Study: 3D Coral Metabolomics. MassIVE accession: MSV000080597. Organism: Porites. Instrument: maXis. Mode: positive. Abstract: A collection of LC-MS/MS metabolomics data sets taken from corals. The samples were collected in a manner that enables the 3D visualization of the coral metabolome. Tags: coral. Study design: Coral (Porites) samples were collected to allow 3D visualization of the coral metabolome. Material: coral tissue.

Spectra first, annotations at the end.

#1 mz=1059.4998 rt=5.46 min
Large, 20-100%	265.092 [C10H17O8+] 439.319 [C29H43O3+] 440.325 457.329 [C29H45O4+] 458.336
Small, 0-20%	133.051 [C5H9O4+] 247.077 295.101 [C11H19O9+] 321.093 [C23H13O2+] 339.092 [C12H19O11+] 343.229 [C22H31O3+] 393.314 [C28H41O+] 411.326 [C28H43O2+] 412.326 421.308 [C29H41O2+] 441.323 455.315 [C29H43O4+] 616.354
#2 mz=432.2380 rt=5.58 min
Large, 20-100%	107.085 [C8H11+] 119.086 [C9H11+] 135.081 [C9H11O+] 136.085
Small, 0-20%	91.055 [C7H7+] 105.068 108.089 109.103 117.055 [C5H9O3+] 120.090 126.108 133.065 [C9H9O+] 171.085 184.081 [C5H14NO6+] 246.075 [C13H12NO4+] 319.082 324.005 337.072
#3 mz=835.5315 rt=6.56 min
Large, 20-100%	309.219 310.223 369.239 [C22H34NaO3+] 429.260
Small, 0-20%	173.033 255.722 308.250 309.000 311.219 [C16H32NaO4+] 327.232 328.234 370.242 430.266 431.264 445.274 455.823 461.114 719.328
#4 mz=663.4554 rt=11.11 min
Large, 20-100%	439.206 [C26H32O4P+] 495.267 [C30H40O4P+] 496.271 551.329 [C34H48O4P+] 552.332 607.389 [C38H56O4P+] 608.396
Small, 0-20%	137.100 157.942 293.024 307.114 311.344 440.210 495.122 497.273 551.410 553.337 663.458 [C42H64O4P+ (precursor)]

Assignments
1 (1059.4998): Ion formula C51H79O23+; adduct and structure open.
2 (432.2380): Ion formula C24H34NO6+; adduct and structure open.
3 (835.5315): Ion formula C48H76NaO10+; adduct and structure open.
4 (663.4554): C42H63O4P, [M+H]+: Tris(2,4-di-tert-butylphenyl)phosphate or an isomer (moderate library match). c1(OP(=O)(Oc2ccc(C(C)(C)C)cc2C(C)(C)C)Oc2ccc(C(C)(C)C)cc2C(C)(C)C)ccc(C(C)(C)C)cc1C(C)(C)C. Compound class: Organic phosphoric acids and derivatives.
